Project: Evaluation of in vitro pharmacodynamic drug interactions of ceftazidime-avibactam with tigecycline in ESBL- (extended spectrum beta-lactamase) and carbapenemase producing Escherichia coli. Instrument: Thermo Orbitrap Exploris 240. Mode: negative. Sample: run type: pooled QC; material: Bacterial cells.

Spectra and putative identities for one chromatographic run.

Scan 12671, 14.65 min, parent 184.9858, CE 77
47.007: 69; 78.959: 999 O3P-; 83.025: 110; 96.970: 784 H2O4P- (loss of C3H4O3); 102.011: 63
Assignment: C3H6O7P-; most likely C3H7O7P as [M-H]-. No structure assigned. Estimated probability 0.96.
Ranked candidates for C3H7O7P [M-H]-: 0.08 3-phosphoglyceric acid, O=C(O)C(O)COP(=O)(O)O; 0.08 2-phosphoglyceric acid, O=C(O)C(CO)OP(=O)(O)O; 0.84 not listed

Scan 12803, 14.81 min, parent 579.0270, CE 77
78.959: 999 O3P-; 96.970: 86 H2O4P-; 111.020: 122 C4H3N2O2-; 158.926: 300; 192.992: 24; 254.992: 59 C6H8O9P-;
272.958: 97; 305.019: 48 C9H10N2O8P-; 323.029: 76 C9H12N2O9P-; 384.984: 58 C9H11N2O11P2-; 402.994: 184 C9H13N2O12P2-
Assignment: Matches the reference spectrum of Uridine 5'-diphosphoglucuronic acid. Formula C15H22N2O18P2, ion [M-H]-, structure O=C(O)C1OC(OP(=O)(O)OP(=O)(O)OCC2OC(n3ccc(O)nc3=O)C(O)C2O)C(O)C(O)C1O. No standard was run, so an isomer is possible.

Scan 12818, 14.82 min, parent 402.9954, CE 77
78.959: 999 O3P- metaphosphate; 111.020: 238 C4H3N2O2- (piece *n1ccc(=O)[nH]c1=O); 133.823: 65; 158.925: 329; 250.166: 89; 272.957: 96 C5H7O9P2-;
305.016: 71; 374.811: 79
Assignment: Putatively Uridine 5'-diphosphate (C9H14N2O12P2, [M-H]-): O=c1ccn(C2OC(COP(=O)(O)OP(=O)(O)O)C(O)C2O)c(=O)[nH]1 Isomers are not excluded. Possibly an in-source product of 12803.

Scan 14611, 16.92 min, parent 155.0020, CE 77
76.970: 999 CHO2S- (loss of C2H6O3); 130.154: 246; 134.988: 207
Assignment: Composition C3H7O5S-; not identified further. Estimated probability 0.90.
Ranked candidates for C3H8O5S [M-H]-: 0.12 methyl 2,2-dihydroxyethanesulfonate, COS(=O)(=O)CC(O)O; 0.04 2-hydroxypropan-2-yl hydrogen sulfate, CC(C)(O)OS(=O)(=O)O; 0.03 2,3-dihydroxypropyl hydrogen sulfite, O=S(O)OCC(O)CO; 0.81 not listed

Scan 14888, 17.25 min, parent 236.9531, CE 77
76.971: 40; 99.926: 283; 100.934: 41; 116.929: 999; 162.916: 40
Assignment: Unknown.

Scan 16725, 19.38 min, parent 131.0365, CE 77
41.999: 123; 64.007: 129 C3N2-•; 65.015: 520 C3HN2- (loss of C3H2N2); 89.015: 338; 90.010: 164 C4N3- (loss of C2H3N); 131.036: 999 C6H3N4- (precursor)
Assignment: Composition C6H3N4-; not identified further. Estimated probability 1.00.

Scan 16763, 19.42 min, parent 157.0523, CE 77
59.014: 723; 65.015: 485 C3HN2- (loss of C5H4N2); 66.010: 492; 89.015: 201; 115.031: 247; 130.041: 835 C7H4N3- (loss of HCN);
157.052: 999 C8H5N4- (precursor)
Assignment: C8H5N4-; most likely C8H6N4 as [M-H]-. No structure assigned. Estimated probability 0.91.
Ranked candidates for C8H6N4 [M-H]-: 0.06 [3-(cyanoamino)phenyl]cyanamide, N#CNc1cccc(NC#N)c1; 0.06 [2-(cyanoamino)phenyl]cyanamide, N#CNc1ccccc1NC#N; 0.05 quinoxaline-2,3-diimine, N=C1N=c2ccccc2=NC1=N; 0.04 [4-(cyanoamino)phenyl]cyanamide, N#CNc1ccc(NC#N)cc1; 0.79 not listed

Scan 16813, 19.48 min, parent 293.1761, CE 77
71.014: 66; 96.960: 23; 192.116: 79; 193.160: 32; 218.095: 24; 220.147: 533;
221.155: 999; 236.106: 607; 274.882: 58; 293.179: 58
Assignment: Not annotated.

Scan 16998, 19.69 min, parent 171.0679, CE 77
40.996: 260; 44.932: 249; 65.015: 600 C3HN2-; 89.015: 315; 105.046: 477 C6H5N2- (loss of C3H2N2); 136.864: 447;
144.058: 278 C8H6N3- (loss of HCN); 149.906: 329; 171.068: 999 C9H7N4- (precursor)
Assignment: C9H7N4-; most likely C9H8N4 as [M-H]-. No structure assigned. Estimated probability 0.91.
Ranked candidates for C9H8N4 [M-H]-: 0.07 2,2-dimethylpropane-1,1,3,3-tetracarbonitrile, CC(C)(C(C#N)C#N)C(C#N)C#N; 0.07 2-ethylpropane-1,1,3,3-tetracarbonitrile, CCC(C(C#N)C#N)C(C#N)C#N; 0.06 2-amino-4,6-dimethylpyridine-3,5-dicarbonitrile, Cc1nc(N)c(C#N)c(C)c1C#N; 0.03 3,3-bis(cyanomethyl)pentanedinitrile, N#CCC(CC#N)(CC#N)CC#N; 0.77 not listed
